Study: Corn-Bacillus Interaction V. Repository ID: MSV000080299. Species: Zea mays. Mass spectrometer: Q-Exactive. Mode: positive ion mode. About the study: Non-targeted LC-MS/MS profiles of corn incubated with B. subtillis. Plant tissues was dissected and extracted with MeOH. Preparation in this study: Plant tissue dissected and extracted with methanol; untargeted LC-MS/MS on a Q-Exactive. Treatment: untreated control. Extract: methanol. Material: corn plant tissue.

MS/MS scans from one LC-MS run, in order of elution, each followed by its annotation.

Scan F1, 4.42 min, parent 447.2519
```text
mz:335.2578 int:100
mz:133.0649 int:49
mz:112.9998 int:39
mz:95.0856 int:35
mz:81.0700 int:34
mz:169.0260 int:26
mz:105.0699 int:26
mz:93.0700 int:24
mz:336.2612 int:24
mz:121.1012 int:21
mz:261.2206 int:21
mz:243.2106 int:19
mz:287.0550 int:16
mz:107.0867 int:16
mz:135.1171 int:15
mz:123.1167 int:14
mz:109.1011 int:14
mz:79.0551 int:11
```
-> Likely formula C22H39O7P ([M+H]+, ion C22H40O7P+). Estimated probability 0.97.
Assigned peaks: 335.2578 C21H35O3+; 261.2206 C18H29O+; 243.2106 C18H27+; 169.0260 C4H10O5P+; 135.1171 C10H15+; 133.0649 C9H9O+; 123.1167 C9H15+; 121.1012 C9H13+; 112.9998 CH6O4P+; 109.1011 C8H13+; 105.0699 C8H9+; 95.0856 C7H11+; 93.0700 C7H9+; 81.0700 C6H9+; 79.0551 C6H7+
Ranked candidates for C22H39O7P [M+H]+: CCC=CCC=CCC=CCCCCCCCC(=O)OCC(O)COP(=O)(O)OC (in silico), p=11%; CCC=CCC=CCC=CCCCCCCCC(=O)OC(CO)COP(=O)(O)OC (in silico), p=4%; something else, p=85%

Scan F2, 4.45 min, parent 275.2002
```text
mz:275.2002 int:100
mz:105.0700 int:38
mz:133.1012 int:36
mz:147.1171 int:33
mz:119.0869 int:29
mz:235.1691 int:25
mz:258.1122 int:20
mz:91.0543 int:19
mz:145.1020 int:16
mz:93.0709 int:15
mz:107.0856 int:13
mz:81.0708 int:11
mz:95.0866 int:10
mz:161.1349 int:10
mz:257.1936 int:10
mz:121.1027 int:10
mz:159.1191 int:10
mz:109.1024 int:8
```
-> Composition C18H27O2+; not identified further. Likely class: Fatty Acyls. Estimated probability 1.00.
Assigned peaks: 275.2002 precursor; 235.1691 C15H23O2+; 147.1171 C11H15+; 145.1020 C11H13+; 133.1012 C10H13+; 107.0856 C8H11+; 105.0700 C8H9+; 95.0866 C7H11+; 91.0543 C7H7+; 81.0708 C6H9+

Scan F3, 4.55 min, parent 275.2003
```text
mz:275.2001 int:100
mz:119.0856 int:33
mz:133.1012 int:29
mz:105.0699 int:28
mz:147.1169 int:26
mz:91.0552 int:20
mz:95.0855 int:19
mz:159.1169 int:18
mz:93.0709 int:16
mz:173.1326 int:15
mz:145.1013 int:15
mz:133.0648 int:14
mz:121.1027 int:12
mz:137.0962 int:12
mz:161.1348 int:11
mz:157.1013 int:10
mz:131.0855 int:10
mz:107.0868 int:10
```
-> Composition C18H27O2+; not identified further. Likely class: Fatty Acyls. May be an in-source fragment. Estimated probability 1.00.
Assigned peaks: 275.2001 precursor; 173.1326 C13H17+; 159.1169 C12H15+; 157.1013 C12H13+; 147.1169 C11H15+; 145.1013 C11H13+; 137.0962 C9H13O+; 133.1012 C10H13+; 133.0648 C9H9O+; 131.0855 C10H11+; 119.0856 C9H11+; 105.0699 C8H9+; 95.0855 C7H11+; 93.0709 C7H9+; 91.0552 C7H7+

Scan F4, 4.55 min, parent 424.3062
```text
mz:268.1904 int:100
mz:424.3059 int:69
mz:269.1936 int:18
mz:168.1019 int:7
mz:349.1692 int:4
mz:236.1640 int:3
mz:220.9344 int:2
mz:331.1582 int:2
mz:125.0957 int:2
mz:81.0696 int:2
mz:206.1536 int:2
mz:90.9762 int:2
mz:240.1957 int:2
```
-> Composition C24H42NO5+; not identified further. This ion alone may not settle the call. Estimated probability 0.95.
Assigned peaks: 424.3059 precursor; 268.1904 C15H26NO3+; 168.1019 C9H14NO2+

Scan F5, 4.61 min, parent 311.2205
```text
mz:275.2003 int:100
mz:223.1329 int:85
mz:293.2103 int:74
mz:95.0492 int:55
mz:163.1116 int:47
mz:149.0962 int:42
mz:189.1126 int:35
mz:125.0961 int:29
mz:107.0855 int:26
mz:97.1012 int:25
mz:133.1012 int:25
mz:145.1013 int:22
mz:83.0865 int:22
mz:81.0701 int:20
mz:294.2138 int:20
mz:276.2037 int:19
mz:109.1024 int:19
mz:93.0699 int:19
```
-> Composition C18H31O4+; not identified further. Likely class: Fatty Acyls. Estimated probability 1.00.
Assigned peaks: 293.2103 C18H29O3+; 275.2003 C18H27O2+; 223.1329 C13H19O3+; 189.1126 C9H17O4+; 163.1116 C11H15O+; 149.0962 C10H13O+; 145.1013 C11H13+; 133.1012 C10H13+; 125.0961 C8H13O+; 107.0855 C8H11+; 97.1012 C7H13+; 95.0492 C6H7O+; 93.0699 C7H9+; 83.0865 C6H11+; 81.0701 C6H9+

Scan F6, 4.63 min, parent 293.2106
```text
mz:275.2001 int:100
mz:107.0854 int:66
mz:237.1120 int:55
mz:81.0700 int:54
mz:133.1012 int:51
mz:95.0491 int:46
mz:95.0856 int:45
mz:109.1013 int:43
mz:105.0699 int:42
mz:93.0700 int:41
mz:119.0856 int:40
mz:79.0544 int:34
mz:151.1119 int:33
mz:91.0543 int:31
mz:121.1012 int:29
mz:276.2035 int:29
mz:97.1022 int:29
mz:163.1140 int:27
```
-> Composition C18H29O3+; not identified further. Likely class: Fatty Acyls. Estimated probability 1.00.
Assigned peaks: 275.2001 C18H27O2+; 151.1119 C10H15O+; 133.1012 C10H13+; 121.1012 C9H13+; 119.0856 C9H11+; 109.1013 C8H13+; 107.0854 C8H11+; 105.0699 C8H9+; 97.1022 C7H13+; 95.0856 C7H11+; 95.0491 C6H7O+; 93.0700 C7H9+; 91.0543 C7H7+; 81.0700 C6H9+; 79.0544 C6H7+

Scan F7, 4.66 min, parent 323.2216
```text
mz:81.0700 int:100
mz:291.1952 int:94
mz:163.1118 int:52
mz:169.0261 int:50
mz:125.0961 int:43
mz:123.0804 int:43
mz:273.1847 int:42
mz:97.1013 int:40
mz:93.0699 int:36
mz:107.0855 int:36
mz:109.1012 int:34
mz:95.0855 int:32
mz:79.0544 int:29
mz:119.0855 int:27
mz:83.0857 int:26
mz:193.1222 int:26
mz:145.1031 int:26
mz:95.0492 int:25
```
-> Composition C19H31O4+; not identified further. Likely class: Fatty Acyls. Estimated probability 1.00.
Assigned peaks: 291.1952 C18H27O3+; 273.1847 C18H25O2+; 193.1222 C12H17O2+; 163.1118 C11H15O+; 125.0961 C8H13O+; 123.0804 C8H11O+; 119.0855 C9H11+; 109.1012 C8H13+; 107.0855 C8H11+; 97.1013 C7H13+; 95.0855 C7H11+; 95.0492 C6H7O+; 93.0699 C7H9+; 83.0857 C6H11+; 81.0700 C6H9+; 79.0544 C6H7+

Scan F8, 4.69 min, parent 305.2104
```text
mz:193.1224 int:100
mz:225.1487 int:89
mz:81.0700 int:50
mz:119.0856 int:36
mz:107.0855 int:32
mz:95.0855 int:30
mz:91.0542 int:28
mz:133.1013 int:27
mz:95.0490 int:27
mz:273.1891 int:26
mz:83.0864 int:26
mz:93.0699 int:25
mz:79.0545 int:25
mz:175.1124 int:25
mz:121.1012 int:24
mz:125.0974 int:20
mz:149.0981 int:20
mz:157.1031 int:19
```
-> Composition C19H29O3+; not identified further. Estimated probability 1.00.
Assigned peaks: 225.1487 C13H21O3+; 193.1224 C12H17O2+; 175.1124 C12H15O+; 133.1013 C10H13+; 121.1012 C9H13+; 119.0856 C9H11+; 107.0855 C8H11+; 95.0855 C7H11+; 95.0490 C6H7O+; 93.0699 C7H9+; 91.0542 C7H7+; 83.0864 C6H11+; 81.0700 C6H9+; 79.0545 C6H7+

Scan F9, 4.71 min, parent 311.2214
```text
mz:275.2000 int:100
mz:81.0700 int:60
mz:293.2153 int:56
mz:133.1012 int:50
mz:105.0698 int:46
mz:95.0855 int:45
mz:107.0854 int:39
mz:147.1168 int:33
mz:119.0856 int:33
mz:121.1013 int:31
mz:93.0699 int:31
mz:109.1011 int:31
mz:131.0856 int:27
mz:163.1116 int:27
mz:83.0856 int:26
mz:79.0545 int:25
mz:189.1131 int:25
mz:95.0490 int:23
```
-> Composition C18H31O4+; not identified further. Likely class: Fatty Acyls. Estimated probability 1.00.
Assigned peaks: 275.2000 C18H27O2+; 189.1131 C9H17O4+; 163.1116 C11H15O+; 147.1168 C11H15+; 133.1012 C10H13+; 131.0856 C10H11+; 121.1013 C9H13+; 119.0856 C9H11+; 109.1011 C8H13+; 107.0854 C8H11+; 105.0698 C8H9+; 95.0855 C7H11+; 95.0490 C6H7O+; 93.0699 C7H9+; 83.0856 C6H11+; 81.0700 C6H9+; 79.0545 C6H7+

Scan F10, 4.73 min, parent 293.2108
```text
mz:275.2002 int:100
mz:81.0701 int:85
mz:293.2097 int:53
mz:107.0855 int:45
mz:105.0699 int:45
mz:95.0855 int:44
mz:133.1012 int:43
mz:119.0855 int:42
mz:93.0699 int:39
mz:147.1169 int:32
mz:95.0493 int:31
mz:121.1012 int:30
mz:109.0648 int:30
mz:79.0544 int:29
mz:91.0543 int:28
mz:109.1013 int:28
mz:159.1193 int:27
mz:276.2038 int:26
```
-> Composition C18H29O3+; not identified further. Likely class: Fatty Acyls. Estimated probability 1.00.
Assigned peaks: 293.2097 precursor; 275.2002 C18H27O2+; 147.1169 C11H15+; 133.1012 C10H13+; 121.1012 C9H13+; 119.0855 C9H11+; 109.1013 C8H13+; 109.0648 C7H9O+; 107.0855 C8H11+; 105.0699 C8H9+; 95.0855 C7H11+; 95.0493 C6H7O+; 93.0699 C7H9+; 91.0543 C7H7+; 81.0701 C6H9+; 79.0544 C6H7+

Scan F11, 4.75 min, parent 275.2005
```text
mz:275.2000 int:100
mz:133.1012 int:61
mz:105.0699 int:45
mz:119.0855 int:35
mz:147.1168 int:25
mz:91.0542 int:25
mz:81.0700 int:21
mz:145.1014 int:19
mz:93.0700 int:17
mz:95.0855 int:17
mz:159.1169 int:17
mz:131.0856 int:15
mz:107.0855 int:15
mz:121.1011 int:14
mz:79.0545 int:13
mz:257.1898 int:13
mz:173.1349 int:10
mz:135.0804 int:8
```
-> Composition C18H27O2+; not identified further. Likely class: Fatty Acyls. Estimated probability 1.00.
Assigned peaks: 275.2000 precursor; 257.1898 C18H25O+; 159.1169 C12H15+; 147.1168 C11H15+; 145.1014 C11H13+; 135.0804 C9H11O+; 133.1012 C10H13+; 131.0856 C10H11+; 121.1011 C9H13+; 119.0855 C9H11+; 107.0855 C8H11+; 105.0699 C8H9+; 95.0855 C7H11+; 93.0700 C7H9+; 91.0542 C7H7+; 81.0700 C6H9+; 79.0545 C6H7+

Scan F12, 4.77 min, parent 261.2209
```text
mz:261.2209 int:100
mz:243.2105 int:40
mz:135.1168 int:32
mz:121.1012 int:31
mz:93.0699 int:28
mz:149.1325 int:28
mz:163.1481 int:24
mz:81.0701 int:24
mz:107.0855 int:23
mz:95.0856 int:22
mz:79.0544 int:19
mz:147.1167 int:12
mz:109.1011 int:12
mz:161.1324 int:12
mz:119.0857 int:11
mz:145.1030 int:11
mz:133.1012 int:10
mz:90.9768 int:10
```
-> Composition C18H29O+; not identified further. Estimated probability 1.00.
Assigned peaks: 261.2209 precursor; 243.2105 C18H27+; 163.1481 C12H19+; 161.1324 C12H17+; 149.1325 C11H17+; 147.1167 C11H15+; 135.1168 C10H15+; 133.1012 C10H13+; 121.1012 C9H13+; 119.0857 C9H11+; 109.1011 C8H13+; 107.0855 C8H11+; 95.0856 C7H11+; 93.0699 C7H9+; 81.0701 C6H9+; 79.0544 C6H7+

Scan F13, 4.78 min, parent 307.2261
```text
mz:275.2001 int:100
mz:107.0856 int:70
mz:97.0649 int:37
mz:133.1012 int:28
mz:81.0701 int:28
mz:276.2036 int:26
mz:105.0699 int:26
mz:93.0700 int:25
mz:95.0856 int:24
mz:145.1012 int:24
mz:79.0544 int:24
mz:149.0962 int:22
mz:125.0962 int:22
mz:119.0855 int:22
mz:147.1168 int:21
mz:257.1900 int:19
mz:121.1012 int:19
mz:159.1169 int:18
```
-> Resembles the [M+H-2H2O]+ spectrum of FA 18:2;O3 (m/z 293.2111); the precursor differs by +CH2. 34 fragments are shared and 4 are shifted. That gives C19H31O3+. Suggests one more CH2 (methylated form or homolog). The link is tentative.
Assigned peaks: 275.2001 C18H27O2+; 257.1900 C18H25O+; 159.1169 C12H15+; 149.0962 C10H13O+; 147.1168 C11H15+; 145.1012 C11H13+; 133.1012 C10H13+; 125.0962 C8H13O+; 121.1012 C9H13+; 119.0855 C9H11+; 107.0856 C8H11+; 105.0699 C8H9+; 97.0649 C6H9O+; 95.0856 C7H11+; 93.0700 C7H9+; 81.0701 C6H9+; 79.0544 C6H7+

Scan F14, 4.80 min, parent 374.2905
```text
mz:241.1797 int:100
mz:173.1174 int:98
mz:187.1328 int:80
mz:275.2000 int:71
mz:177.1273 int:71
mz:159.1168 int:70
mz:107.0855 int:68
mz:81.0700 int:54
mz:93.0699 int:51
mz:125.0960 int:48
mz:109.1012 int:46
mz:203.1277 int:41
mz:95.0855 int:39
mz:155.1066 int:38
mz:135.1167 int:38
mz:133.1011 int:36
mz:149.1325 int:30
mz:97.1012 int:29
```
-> Likely formula C20H36O5 ([M+NH4]+, ion C20H40NO5+). Estimated probability 0.93.
Assigned peaks: 275.2000 C18H27O2+; 241.1797 C14H25O3+; 203.1277 C10H19O4+; 187.1328 C10H19O3+; 177.1273 C12H17O+; 173.1174 C9H17O3+; 159.1168 C12H15+; 155.1066 C9H15O2+; 149.1325 C11H17+; 135.1167 C10H15+; 133.1011 C10H13+; 125.0960 C8H13O+; 109.1012 C8H13+; 107.0855 C8H11+; 97.1012 C7H13+; 95.0855 C7H11+; 93.0699 C7H9+; 81.0700 C6H9+

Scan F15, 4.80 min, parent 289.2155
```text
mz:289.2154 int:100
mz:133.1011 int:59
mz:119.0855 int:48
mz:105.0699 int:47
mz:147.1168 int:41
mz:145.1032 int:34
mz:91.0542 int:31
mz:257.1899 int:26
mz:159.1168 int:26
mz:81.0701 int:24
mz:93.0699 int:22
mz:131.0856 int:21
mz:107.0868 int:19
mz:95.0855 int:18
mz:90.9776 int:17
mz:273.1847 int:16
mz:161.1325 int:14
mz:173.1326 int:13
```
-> Composition C19H29O2+; not identified further. Estimated probability 1.00.
Assigned peaks: 289.2154 precursor; 273.1847 C18H25O2+; 257.1899 C18H25O+; 173.1326 C13H17+; 161.1325 C12H17+; 159.1168 C12H15+; 147.1168 C11H15+; 133.1011 C10H13+; 131.0856 C10H11+; 119.0855 C9H11+; 105.0699 C8H9+; 95.0855 C7H11+; 93.0699 C7H9+; 91.0542 C7H7+; 81.0701 C6H9+

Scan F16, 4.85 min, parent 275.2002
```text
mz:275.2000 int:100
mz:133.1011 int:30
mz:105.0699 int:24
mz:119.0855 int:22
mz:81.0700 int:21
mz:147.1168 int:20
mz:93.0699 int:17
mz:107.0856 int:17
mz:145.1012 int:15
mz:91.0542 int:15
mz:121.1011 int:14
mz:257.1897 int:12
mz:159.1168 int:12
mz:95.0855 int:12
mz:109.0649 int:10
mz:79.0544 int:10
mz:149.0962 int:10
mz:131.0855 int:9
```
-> Composition C18H27O2+; not identified further. Likely class: Fatty Acyls. Estimated probability 1.00.
Assigned peaks: 275.2000 precursor; 257.1897 C18H25O+; 159.1168 C12H15+; 149.0962 C10H13O+; 147.1168 C11H15+; 145.1012 C11H13+; 133.1011 C10H13+; 131.0855 C10H11+; 121.1011 C9H13+; 119.0855 C9H11+; 109.0649 C7H9O+; 107.0856 C8H11+; 105.0699 C8H9+; 95.0855 C7H11+; 93.0699 C7H9+; 91.0542 C7H7+; 81.0700 C6H9+; 79.0544 C6H7+

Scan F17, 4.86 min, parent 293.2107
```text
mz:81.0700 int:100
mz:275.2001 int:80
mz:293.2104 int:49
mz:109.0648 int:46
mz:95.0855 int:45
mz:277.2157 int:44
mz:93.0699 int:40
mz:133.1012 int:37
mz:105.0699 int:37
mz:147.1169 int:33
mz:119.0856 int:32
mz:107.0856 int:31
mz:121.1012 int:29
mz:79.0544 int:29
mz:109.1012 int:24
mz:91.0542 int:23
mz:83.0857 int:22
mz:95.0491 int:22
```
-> Composition C18H29O3+; not identified further. Estimated probability 0.99.
Assigned peaks: 293.2104 precursor; 275.2001 C18H27O2+; 147.1169 C11H15+; 133.1012 C10H13+; 121.1012 C9H13+; 119.0856 C9H11+; 109.1012 C8H13+; 109.0648 C7H9O+; 107.0856 C8H11+; 105.0699 C8H9+; 95.0855 C7H11+; 95.0491 C6H7O+; 93.0699 C7H9+; 91.0542 C7H7+; 83.0857 C6H11+; 81.0700 C6H9+; 79.0544 C6H7+

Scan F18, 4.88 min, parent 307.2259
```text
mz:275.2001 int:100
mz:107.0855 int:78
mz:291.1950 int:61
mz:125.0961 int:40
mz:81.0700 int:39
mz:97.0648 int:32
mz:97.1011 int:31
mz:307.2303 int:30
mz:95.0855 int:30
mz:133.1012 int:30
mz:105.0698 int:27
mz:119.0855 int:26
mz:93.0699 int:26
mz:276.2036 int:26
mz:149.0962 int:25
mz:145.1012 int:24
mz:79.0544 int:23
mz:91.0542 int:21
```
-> Composition C19H31O3+; not identified further. Estimated probability 1.00.
Assigned peaks: 307.2303 precursor; 291.1950 C18H27O3+; 275.2001 C18H27O2+; 149.0962 C10H13O+; 145.1012 C11H13+; 133.1012 C10H13+; 125.0961 C8H13O+; 119.0855 C9H11+; 107.0855 C8H11+; 105.0698 C8H9+; 97.1011 C7H13+; 97.0648 C6H9O+; 95.0855 C7H11+; 93.0699 C7H9+; 91.0542 C7H7+; 81.0700 C6H9+; 79.0544 C6H7+

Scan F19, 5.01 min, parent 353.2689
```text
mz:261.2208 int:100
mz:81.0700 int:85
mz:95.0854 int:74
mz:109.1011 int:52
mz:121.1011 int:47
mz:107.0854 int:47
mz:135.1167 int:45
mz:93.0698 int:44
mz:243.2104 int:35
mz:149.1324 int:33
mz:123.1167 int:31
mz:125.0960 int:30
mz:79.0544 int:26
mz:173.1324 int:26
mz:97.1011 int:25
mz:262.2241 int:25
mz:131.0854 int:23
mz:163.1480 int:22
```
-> Composition C21H37O4+; not identified further. Likely class: Fatty Acyls. Estimated probability 1.00.
Assigned peaks: 261.2208 C18H29O+; 243.2104 C18H27+; 173.1324 C13H17+; 163.1480 C12H19+; 149.1324 C11H17+; 135.1167 C10H15+; 131.0854 C10H11+; 125.0960 C8H13O+; 123.1167 C9H15+; 121.1011 C9H13+; 109.1011 C8H13+; 107.0854 C8H11+; 97.1011 C7H13+; 95.0854 C7H11+; 93.0698 C7H9+; 81.0700 C6H9+; 79.0544 C6H7+

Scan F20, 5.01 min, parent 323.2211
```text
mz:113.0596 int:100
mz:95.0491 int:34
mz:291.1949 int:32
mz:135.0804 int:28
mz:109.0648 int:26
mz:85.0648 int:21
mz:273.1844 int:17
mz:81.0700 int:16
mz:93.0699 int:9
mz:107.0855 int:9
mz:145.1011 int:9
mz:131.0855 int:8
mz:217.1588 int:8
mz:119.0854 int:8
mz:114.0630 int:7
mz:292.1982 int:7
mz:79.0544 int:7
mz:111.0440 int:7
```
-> Composition C19H31O4+; not identified further. Estimated probability 0.99.
Assigned peaks: 291.1949 C18H27O3+; 273.1844 C18H25O2+; 217.1588 C15H21O+; 145.1011 C11H13+; 135.0804 C9H11O+; 131.0855 C10H11+; 119.0854 C9H11+; 113.0596 C6H9O2+; 111.0440 C6H7O2+; 109.0648 C7H9O+; 107.0855 C8H11+; 95.0491 C6H7O+; 93.0699 C7H9+; 85.0648 C5H9O+; 81.0700 C6H9+; 79.0544 C6H7+

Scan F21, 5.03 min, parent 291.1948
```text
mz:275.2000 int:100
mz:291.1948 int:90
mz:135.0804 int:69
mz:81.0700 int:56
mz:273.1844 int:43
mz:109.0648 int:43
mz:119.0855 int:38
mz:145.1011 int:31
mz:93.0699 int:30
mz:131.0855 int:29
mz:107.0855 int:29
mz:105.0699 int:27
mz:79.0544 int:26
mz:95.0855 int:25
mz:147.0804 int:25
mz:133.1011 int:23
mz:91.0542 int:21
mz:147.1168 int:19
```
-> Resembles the [M+H]+ spectrum of 8-[3-oxo-2-[(E)-pent-2-enyl]cyclopenten-1-yl]octanoic acid (CCC=CCC1=C(CCCCCCCC(=O)O)CCC1=O, m/z 293.2111); the precursor differs by -H2. (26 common, 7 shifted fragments) That gives C18H26O3 ([M+H]+). Probably two fewer hydrogens (one more ring or double bond); the site is not known. The link is tentative.
Assigned peaks: 291.1948 precursor; 273.1844 C18H25O2+; 147.1168 C11H15+; 147.0804 C10H11O+; 145.1011 C11H13+; 135.0804 C9H11O+; 133.1011 C10H13+; 131.0855 C10H11+; 119.0855 C9H11+; 109.0648 C7H9O+; 107.0855 C8H11+; 105.0699 C8H9+; 95.0855 C7H11+; 93.0699 C7H9+; 91.0542 C7H7+; 81.0700 C6H9+; 79.0544 C6H7+

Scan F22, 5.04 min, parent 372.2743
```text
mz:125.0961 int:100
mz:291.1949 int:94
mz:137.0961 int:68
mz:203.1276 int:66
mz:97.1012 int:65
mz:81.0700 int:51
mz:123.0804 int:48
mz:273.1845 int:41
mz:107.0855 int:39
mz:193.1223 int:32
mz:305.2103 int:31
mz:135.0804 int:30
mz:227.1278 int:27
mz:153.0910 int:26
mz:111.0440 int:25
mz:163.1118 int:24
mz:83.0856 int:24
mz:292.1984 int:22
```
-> Likely formula C20H34O5 ([M+NH4]+, ion C20H38NO5+). Estimated probability 0.99.
Assigned peaks: 305.2103 C19H29O3+; 291.1949 C18H27O3+; 273.1845 C18H25O2+; 227.1278 C12H19O4+; 203.1276 C10H19O4+; 193.1223 C12H17O2+; 163.1118 C11H15O+; 153.0910 C9H13O2+; 137.0961 C9H13O+; 135.0804 C9H11O+; 125.0961 C8H13O+; 123.0804 C8H11O+; 111.0440 C6H7O2+; 107.0855 C8H11+; 97.1012 C7H13+; 83.0856 C6H11+; 81.0700 C6H9+

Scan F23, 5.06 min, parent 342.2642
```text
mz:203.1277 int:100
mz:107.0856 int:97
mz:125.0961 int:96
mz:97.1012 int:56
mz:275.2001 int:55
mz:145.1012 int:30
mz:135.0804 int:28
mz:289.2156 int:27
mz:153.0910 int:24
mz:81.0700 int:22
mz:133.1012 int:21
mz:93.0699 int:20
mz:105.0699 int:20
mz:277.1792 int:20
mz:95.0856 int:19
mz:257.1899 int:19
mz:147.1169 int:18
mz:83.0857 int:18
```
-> Likely formula C19H32O4 ([M+NH4]+, ion C19H36NO4+). Estimated probability 0.97.
Assigned peaks: 289.2156 C19H29O2+; 275.2001 C18H27O2+; 257.1899 C18H25O+; 203.1277 C10H19O4+; 153.0910 C9H13O2+; 147.1169 C11H15+; 145.1012 C11H13+; 135.0804 C9H11O+; 133.1012 C10H13+; 125.0961 C8H13O+; 107.0856 C8H11+; 105.0699 C8H9+; 97.1012 C7H13+; 95.0856 C7H11+; 93.0699 C7H9+; 83.0857 C6H11+; 81.0700 C6H9+

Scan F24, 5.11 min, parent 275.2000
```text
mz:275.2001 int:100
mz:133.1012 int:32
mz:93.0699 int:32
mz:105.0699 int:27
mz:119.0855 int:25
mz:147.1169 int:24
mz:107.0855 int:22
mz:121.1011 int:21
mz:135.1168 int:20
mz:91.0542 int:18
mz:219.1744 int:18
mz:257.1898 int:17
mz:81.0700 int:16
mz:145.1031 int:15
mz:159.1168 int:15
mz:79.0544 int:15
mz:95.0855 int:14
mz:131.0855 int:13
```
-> Composition C18H27O2+; not identified further. Likely class: Fatty Acyls. Estimated probability 1.00.
Assigned peaks: 275.2001 precursor; 257.1898 C18H25O+; 219.1744 C15H23O+; 159.1168 C12H15+; 147.1169 C11H15+; 135.1168 C10H15+; 133.1012 C10H13+; 131.0855 C10H11+; 121.1011 C9H13+; 119.0855 C9H11+; 107.0855 C8H11+; 105.0699 C8H9+; 95.0855 C7H11+; 93.0699 C7H9+; 91.0542 C7H7+; 81.0700 C6H9+; 79.0544 C6H7+

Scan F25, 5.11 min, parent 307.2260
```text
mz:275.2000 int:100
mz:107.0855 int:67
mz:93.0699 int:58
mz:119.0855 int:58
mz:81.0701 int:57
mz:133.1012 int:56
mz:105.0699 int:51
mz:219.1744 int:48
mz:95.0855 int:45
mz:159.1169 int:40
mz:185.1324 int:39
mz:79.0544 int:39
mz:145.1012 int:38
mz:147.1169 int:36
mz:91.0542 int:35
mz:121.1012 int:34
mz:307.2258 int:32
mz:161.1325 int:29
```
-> Composition C19H31O3+; not identified further. May be an in-source fragment. Estimated probability 1.00.
Assigned peaks: 307.2258 precursor; 275.2000 C18H27O2+; 219.1744 C15H23O+; 161.1325 C12H17+; 159.1169 C12H15+; 147.1169 C11H15+; 145.1012 C11H13+; 133.1012 C10H13+; 121.1012 C9H13+; 119.0855 C9H11+; 107.0855 C8H11+; 105.0699 C8H9+; 95.0855 C7H11+; 93.0699 C7H9+; 91.0542 C7H7+; 81.0701 C6H9+; 79.0544 C6H7+

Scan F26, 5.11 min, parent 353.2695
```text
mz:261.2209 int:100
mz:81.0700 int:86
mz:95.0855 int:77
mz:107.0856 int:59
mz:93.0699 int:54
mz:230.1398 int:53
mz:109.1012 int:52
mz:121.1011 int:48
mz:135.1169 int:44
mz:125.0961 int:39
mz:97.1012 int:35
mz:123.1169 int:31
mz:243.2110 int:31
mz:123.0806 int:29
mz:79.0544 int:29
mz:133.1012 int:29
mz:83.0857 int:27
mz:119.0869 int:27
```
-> Likely formula C21H36O4 ([M+H]+, ion C21H37O4+). Estimated probability 0.93.
Assigned peaks: 261.2209 C18H29O+; 243.2110 C18H27+; 135.1169 C10H15+; 133.1012 C10H13+; 125.0961 C8H13O+; 123.1169 C9H15+; 123.0806 C8H11O+; 121.1011 C9H13+; 109.1012 C8H13+; 107.0856 C8H11+; 97.1012 C7H13+; 95.0855 C7H11+; 93.0699 C7H9+; 83.0857 C6H11+; 81.0700 C6H9+; 79.0544 C6H7+

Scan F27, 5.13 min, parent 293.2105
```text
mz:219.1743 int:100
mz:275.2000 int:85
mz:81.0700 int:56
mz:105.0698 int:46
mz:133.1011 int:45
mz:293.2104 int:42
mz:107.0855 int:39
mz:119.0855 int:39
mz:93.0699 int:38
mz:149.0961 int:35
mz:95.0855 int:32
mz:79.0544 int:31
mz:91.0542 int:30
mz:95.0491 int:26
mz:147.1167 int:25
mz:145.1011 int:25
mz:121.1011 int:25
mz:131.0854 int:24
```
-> Composition C18H29O3+; not identified further. May be an in-source fragment. Estimated probability 1.00.
Assigned peaks: 293.2104 precursor; 275.2000 C18H27O2+; 219.1743 C15H23O+; 149.0961 C10H13O+; 147.1167 C11H15+; 145.1011 C11H13+; 133.1011 C10H13+; 131.0854 C10H11+; 121.1011 C9H13+; 119.0855 C9H11+; 107.0855 C8H11+; 105.0698 C8H9+; 95.0855 C7H11+; 95.0491 C6H7O+; 93.0699 C7H9+; 91.0542 C7H7+; 81.0700 C6H9+; 79.0544 C6H7+

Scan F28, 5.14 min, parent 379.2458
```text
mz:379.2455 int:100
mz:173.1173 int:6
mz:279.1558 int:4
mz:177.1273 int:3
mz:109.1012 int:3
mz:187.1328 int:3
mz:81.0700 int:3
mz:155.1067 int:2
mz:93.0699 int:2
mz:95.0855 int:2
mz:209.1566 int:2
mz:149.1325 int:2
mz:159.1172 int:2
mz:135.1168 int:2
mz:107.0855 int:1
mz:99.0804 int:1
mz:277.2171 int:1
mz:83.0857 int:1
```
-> Likely formula C20H36O5 ([M+Na]+, ion C20H36NaO5+). This ion alone may not settle the call. Estimated probability 0.92.
Assigned peaks: 379.2455 precursor; 279.1558 C14H24NaO4+; 277.2171 C18H29O2+; 187.1328 C10H19O3+; 177.1273 C12H17O+; 173.1173 C9H17O3+; 159.1172 C12H15+; 155.1067 C9H15O2+; 149.1325 C11H17+; 135.1168 C10H15+; 109.1012 C8H13+; 107.0855 C8H11+; 99.0804 C6H11O+; 95.0855 C7H11+; 93.0699 C7H9+; 83.0857 C6H11+; 81.0700 C6H9+

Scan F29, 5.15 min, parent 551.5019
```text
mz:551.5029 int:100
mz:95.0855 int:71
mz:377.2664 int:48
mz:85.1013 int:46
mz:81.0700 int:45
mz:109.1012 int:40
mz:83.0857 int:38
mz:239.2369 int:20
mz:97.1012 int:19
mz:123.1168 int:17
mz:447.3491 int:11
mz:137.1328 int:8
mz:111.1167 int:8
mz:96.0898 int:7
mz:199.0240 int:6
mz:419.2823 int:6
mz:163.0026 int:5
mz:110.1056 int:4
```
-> Composition C35H67O4+; not identified further. Likely class: Glycerolipids. Estimated probability 0.96.
Assigned peaks: 551.5029 precursor; 239.2369 C16H31O+; 137.1328 C10H17+; 123.1168 C9H15+; 111.1167 C8H15+; 109.1012 C8H13+; 97.1012 C7H13+; 95.0855 C7H11+; 85.1013 C6H13+; 83.0857 C6H11+; 81.0700 C6H9+
